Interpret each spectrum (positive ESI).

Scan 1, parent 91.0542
| 41.0394 | 12 | "C3H5+ (C4H2 lost)"
| 51.0237 | 6 | "C4H3+ (C3H4 lost)"
| 63.0233 | 11 | "C5H3+ (C2H4 lost)"
| 65.0392 | 100 | "C5H5+ (C2H2 lost)"
| 91.0546 | 66 | "C7H7+ (precursor)"
Which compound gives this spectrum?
Composition C7H7+; not identified further. Confidence 0.99.

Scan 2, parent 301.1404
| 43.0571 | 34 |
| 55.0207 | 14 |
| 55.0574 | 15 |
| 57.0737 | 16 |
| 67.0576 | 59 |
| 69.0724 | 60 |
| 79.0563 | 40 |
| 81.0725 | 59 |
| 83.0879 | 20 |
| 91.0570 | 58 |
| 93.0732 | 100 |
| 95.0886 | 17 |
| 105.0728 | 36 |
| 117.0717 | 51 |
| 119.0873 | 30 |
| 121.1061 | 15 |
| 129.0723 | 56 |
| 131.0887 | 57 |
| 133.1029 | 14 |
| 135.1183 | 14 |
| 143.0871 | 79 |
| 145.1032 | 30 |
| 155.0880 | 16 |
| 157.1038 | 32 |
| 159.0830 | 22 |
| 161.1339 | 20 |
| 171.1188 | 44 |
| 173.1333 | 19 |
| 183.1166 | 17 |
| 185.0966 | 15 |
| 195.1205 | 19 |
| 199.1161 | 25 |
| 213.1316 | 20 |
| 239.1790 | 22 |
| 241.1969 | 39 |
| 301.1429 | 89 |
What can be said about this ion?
Not annotated.

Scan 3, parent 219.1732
| 41.0393 | 10 | "C3H5+"
| 57.0706 | 100 | "C4H9+"
| 119.0858 | 4 | "C9H11+"
| 135.0807 | 6 | "C9H11O+ (C6H12 lost)"
| 135.1151 | 4 | "C10H15+ (C5H8O lost)"
| 161.1308 | 6 | "C12H17+ (C3H6O lost)"
| 163.1107 | 12 | "C11H15O+ (C4H8 lost)"
| 203.1416 | 13 | "C14H19O+ (CH4 lost)"
| 219.1734 | 59 | "C15H23O+ (precursor)"
Identity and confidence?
Composition C15H23O+; not identified further. Confidence 1.00.
Ranked candidates for C15H22O [M+H]+: C=C1C=C(C(C)(C)C)C(=O)C(C(C)(C)C)=C1 (17%); 3,5-Di-tert-butylbenzaldehyde, CC(C)(C)c1cc(C=O)cc(C(C)(C)C)c1 (5%); other (78%)

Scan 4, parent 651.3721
| 475.3396 | 68 | "C27H48NaO5+"
| 476.3422 | 8 |
| 651.3704 | 100 | "C33H56NaO11+ (precursor)"
Which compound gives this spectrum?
C33H56NaO11+; most likely C33H56O11 as [M+Na]+. No structure assigned. Class: Steroids and steroid derivatives. Confidence 0.94.
Ranked candidates for C33H56O11 [M+Na]+: CC(CC(CC(C)(C)O)OC1OC(C(=O)O)C(O)C(O)C1O)C1CCC2C3C(O)CC4CC(O)CCC4(C)C3CC(O)C12C (10%); other (90%)

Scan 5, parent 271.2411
| 43.0547 | 8 | "C3H7+"
| 55.0551 | 14 | "C4H7+"
| 57.0701 | 10 | "C4H9+"
| 67.0545 | 30 | "C5H7+"
| 69.0702 | 25 | "C5H9+"
| 79.0547 | 7 | "C6H7+"
| 81.0698 | 69 | "C6H9+"
| 83.0860 | 23 | "C6H11+"
| 91.0552 | 8 | "C7H7+"
| 93.0700 | 30 | "C7H9+"
| 95.0856 | 69 | "C7H11+"
| 97.1007 | 9 | "C7H13+"
| 105.0697 | 34 | "C8H9+"
| 107.0855 | 64 | "C8H11+"
| 109.1013 | 82 | "C8H13+"
| 119.0858 | 45 | "C9H11+"
| 121.1011 | 68 | "C9H13+"
| 123.1167 | 26 | "C9H15+"
| 133.1011 | 35 | "C10H13+"
| 135.1164 | 18 | "C10H15+"
| 145.1005 | 26 | "C11H13+"
| 147.1164 | 41 | "C11H15+"
| 149.1317 | 56 | "C11H17+"
| 159.1160 | 44 | "C12H15+"
| 161.1320 | 44 | "C12H17+"
| 163.1478 | 45 | "C12H19+"
| 173.1320 | 28 | "C13H17+ (C7H14 lost)"
| 175.1474 | 42 | "C13H19+ (C7H12 lost)"
| 177.1627 | 23 | "C13H21+ (C7H10 lost)"
| 187.1461 | 30 | "C14H19+ (C6H12 lost)"
| 189.1631 | 12 | "C14H21+ (C6H10 lost)"
| 201.1633 | 42 | "C15H21+ (C5H10 lost)"
| 203.1766 | 6 |
| 215.1778 | 54 | "C16H23+ (C4H8 lost)"
| 229.1939 | 8 | "C17H25+ (C3H6 lost)"
| 271.2397 | 100 | "C20H31+ (precursor)"
Best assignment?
Composition C20H31+; not identified further. Confidence 1.00.

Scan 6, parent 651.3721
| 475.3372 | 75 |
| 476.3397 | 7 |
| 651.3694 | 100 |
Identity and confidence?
Unknown.

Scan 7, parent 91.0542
| 41.0396 | 19 | "C3H5+ (C4H2 lost)"
| 51.0239 | 6 | "C4H3+ (C3H4 lost)"
| 63.0240 | 13 | "C5H3+ (C2H4 lost)"
| 65.0395 | 100 | "C5H5+ (C2H2 lost)"
| 91.0547 | 70 | "C7H7+ (precursor)"
What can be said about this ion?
Composition C7H7+; not identified further. Confidence 0.99.

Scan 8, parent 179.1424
| 41.0393 | 36 | "C3H5+"
| 43.0185 | 22 | "C2H3O+"
| 55.0546 | 5 | "C4H7+"
| 57.0703 | 43 | "C4H9+"
| 67.0547 | 7 | "C5H7+"
| 79.0544 | 17 | "C6H7+"
| 81.0697 | 10 | "C6H9+ (C6H10O lost)"
| 85.0659 | 4 | "C5H9O+ (C7H10 lost)"
| 95.0859 | 9 | "C7H11+ (C5H8O lost)"
| 109.0647 | 66 | "C7H9O+ (C5H10 lost)"
| 122.0729 | 30 |
| 123.0803 | 100 | "C8H11O+ (C4H8 lost)"
| 179.1423 | 57 | "C12H19O+ (precursor)"
Annotation?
Composition C12H19O+; not identified further. Confidence 1.00.

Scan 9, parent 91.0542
| 41.0395 | 12 | "C3H5+ (C4H2 lost)"
| 51.0235 | 6 | "C4H3+ (C3H4 lost)"
| 63.0235 | 9 | "C5H3+ (C2H4 lost)"
| 65.0392 | 100 | "C5H5+ (C2H2 lost)"
| 91.0545 | 60 | "C7H7+ (precursor)"
Best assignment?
Composition C7H7+; not identified further. Confidence 0.99.

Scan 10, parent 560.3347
| 86.0966 | 7 | "C5H12N+"
| 104.1068 | 31 | "C5H14NO+"
| 184.0723 | 100 |
| 501.2565 | 31 | "C23H43NaO8P+ (C3H9N lost)"
| 542.3237 | 15 | "C26H50NNaO7P+ (H2O lost)"
| 560.3298 | 17 | "C26H52NNaO8P+ (precursor)"
Annotation?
Composition C26H52NNaO8P+; not identified further. Class: Glycerophospholipids. Another ion of the same compound would help confirm this. Confidence 0.96.

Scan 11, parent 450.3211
| 76.0397 | 15 | "C2H6NO2+"
| 135.1165 | 5 | "C10H15+"
| 158.0807 | 6 | "C7H12NO3+"
| 161.1321 | 4 | "C12H17+"
| 215.1783 | 9 | "C16H23+"
| 229.1580 | 4 | "C16H21O+"
| 252.1585 | 4 | "C14H22NO3+"
| 321.2561 | 17 | "C24H33+"
| 339.2670 | 32 | "C24H35O+"
| 414.2996 | 100 | "C26H40NO3+ (2 H2O lost)"
| 415.3021 | 11 |
What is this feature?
[M+H]+ of C26H43NO5: Glycoursodeoxycholic acid, CC(CCC(=O)NCC(=O)O)C1CCC2C3C(O)CC4CC(O)CCC4(C)C3CCC12C, or an isomer much like it. Class: Steroids and steroid derivatives. Confidence 0.97.
Ranked candidates for C26H43NO5 [M+H]+: glycodeoxycholic acid, CC(CCC(=O)NCC(=O)O)C1CCC2C3CCC4CC(O)CCC4(C)C3CC(O)C12C (30%); Glycoursodeoxycholic acid, CC(CCC(=O)NCC(=O)O)C1CCC2C3C(O)CC4CC(O)CCC4(C)C3CCC12C (11%); other (59%)

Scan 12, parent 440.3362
| 60.0814 | 14 | "C3H10N+"
| 67.0543 | 3 | "C5H7+"
| 69.0694 | 3 | "C5H9+"
| 81.0701 | 5 | "C6H9+"
| 83.0859 | 3 | "C6H11+"
| 85.0287 | 50 | "C4H5O2+"
| 95.0858 | 5 | "C7H11+"
| 103.0380 | 3 | "C4H7O3+"
| 109.1009 | 5 | "C8H13+"
| 123.1170 | 4 | "C9H15+"
| 135.1167 | 2 | "C10H15+"
| 144.1009 | 3 | "C7H14NO2+"
| 145.0489 | 8 | "C6H9O4+"
| 219.2089 | 3 | "C16H27+"
| 440.3354 | 100 | "C25H46NO5+ (precursor)"
Best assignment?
acylcarnitine; CAR 18:2;O; C25H45NO5; [M+H]+.

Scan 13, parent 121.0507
| 43.0303 | 5 |
| 52.0191 | 10 | "C3H2N+ (C2H3N3 lost)"
| 55.0552 | 4 |
| 65.0390 | 19 |
| 67.0295 | 25 | "C3H3N2+ (C2H2N2 lost)"
| 77.0389 | 6 |
| 79.0546 | 4 |
| 93.0339 | 3 |
| 93.0704 | 3 |
| 94.0406 | 73 | "C4H4N3+ (HCN lost)"
| 121.0508 | 100 | "C5H5N4+ (precursor)"
Which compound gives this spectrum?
Tentative: Purine (C5H4N4, [M+H]+), c1ncc2nc[nH]c2n1, or a close isomer. (Organoheterocyclic compounds > Imidazopyrimidines).

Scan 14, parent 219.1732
| 41.0393 | 7 | "C3H5+"
| 57.0706 | 100 | "C4H9+"
| 105.0706 | 4 | "C8H9+"
| 119.0863 | 5 | "C9H11+"
| 135.0807 | 4 | "C9H11O+ (C6H12 lost)"
| 161.1308 | 5 | "C12H17+ (C3H6O lost)"
| 163.1111 | 14 | "C11H15O+ (C4H8 lost)"
| 203.1419 | 13 | "C14H19O+ (CH4 lost)"
| 219.1728 | 49 | "C15H23O+ (precursor)"
Which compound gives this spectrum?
Composition C15H23O+; not identified further. Confidence 1.00.
Ranked candidates for C15H22O [M+H]+: C=C1C=C(C(C)(C)C)C(=O)C(C(C)(C)C)=C1 (17%); 3,5-Di-tert-butylbenzaldehyde, CC(C)(C)c1cc(C=O)cc(C(C)(C)C)c1 (5%); other (78%)

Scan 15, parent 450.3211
| 76.0396 | 14 | "C2H6NO2+"
| 158.0804 | 9 | "C7H12NO3+"
| 161.1318 | 5 | "C12H17+"
| 175.1471 | 7 | "C13H19+"
| 201.1626 | 7 | "C15H21+"
| 215.1784 | 5 | "C16H23+"
| 238.1423 | 5 | "C13H20NO3+"
| 321.2561 | 11 | "C24H33+"
| 339.2669 | 24 | "C24H35O+"
| 414.2997 | 100 | "C26H40NO3+ (2 H2O lost)"
| 415.3021 | 9 |
Annotation?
Glycoursodeoxycholic acid, C26H43NO5, [M+H]+, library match (level 2). SMILES C1(O)CC2CC(O)CCC2(C)C2CCC3(C)C(C(C)CCC(=O)NCC(=O)O)CCC3C12 Ambiguous: glycodeoxycholic acid (CC(CCC(=O)NCC(=O)O)C1CCC2C3CCC4CC(O)CCC4(C)C3CC(O)C12C) fits too.

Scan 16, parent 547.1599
| 256.0709 | 1 |
| 274.0829 | 13 |
| 485.1536 | 1 |
| 501.1488 | 1 | "C29H25O8+ (CH2O2 lost)"
| 511.1355 | 3 | "C30H23O8+ (2 H2O lost)"
| 529.1472 | 28 | "C30H25O9+ (H2O lost)"
| 530.1509 | 3 |
| 547.1581 | 100 | "C30H27O10+ (precursor)"
Which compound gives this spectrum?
C30H27O10+; most likely C30H26O10 as [M+H]+. No structure assigned. Class: Naphthopyrans. Confidence 0.99.
Ranked candidates for C30H26O10 [M+H]+: Chaetochromin, CC1Oc2cc3c(-c4c(O)cc(O)c5c(O)c6c(cc45)OC(C)C(C)C6=O)c(O)cc(O)c3c(O)c2C(=O)C1C (30%); Vioxanthin, COc1cc2cc3c(c(O)c2c(O)c1-c1c(OC)cc2cc4c(c(O)c2c1O)C(=O)OC(C)C4)C(=O)OC(C)C3 (21%); Pigmentosin A, COc1cc(O)c2c(O)c3c(cc2c1-c1c(OC)cc(O)c2c(O)c4c(cc12)CC(C)OC4=O)CC(C)OC3=O (19%); CC1(O)CC(=O)c2c(cc3c(-c4c(O)cc(O)c5c(O)c6c(cc45)CC(C)(O)CC6=O)c(O)cc(O)c3c2O)C1 (4%); other (26%)

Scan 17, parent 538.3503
| 86.0972 | 5 | "C5H12N+"
| 104.1068 | 70 | "C5H14NO+"
| 105.1093 | 4 |
| 184.0719 | 74 | "C5H15NO4P+"
| 258.1061 | 3 |
| 520.3375 | 22 | "C26H51NO7P+ (H2O lost)"
| 538.3488 | 100 | "C26H53NO8P+ (precursor)"
Which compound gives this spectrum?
[M+H]+ of LPC 18:1;O, C26H52NO8P. Confidence 0.90.

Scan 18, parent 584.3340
| 86.0969 | 6 | "C5H12N+"
| 104.1069 | 77 | "C5H14NO+"
| 184.0725 | 100 | "C5H15NO4P+"
| 525.2491 | 5 |
| 548.3104 | 11 | "C30H47NO6P+ (2 H2O lost)"
| 566.3224 | 98 | "C30H49NO7P+ (H2O lost)"
| 567.3257 | 9 |
What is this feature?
C30H51NO8P+; most likely C30H50NO8P as [M+H]+. No structure assigned. Class: Glycerophospholipids. Confidence 0.94.

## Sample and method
Species: Homo sapiens
MS platform: 6545 Q-TOF LC/MS
Study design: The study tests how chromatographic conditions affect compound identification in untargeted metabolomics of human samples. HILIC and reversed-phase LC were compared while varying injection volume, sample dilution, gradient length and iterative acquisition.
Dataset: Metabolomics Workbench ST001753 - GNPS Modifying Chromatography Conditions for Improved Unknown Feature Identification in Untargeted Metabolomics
Keywords: GNPS
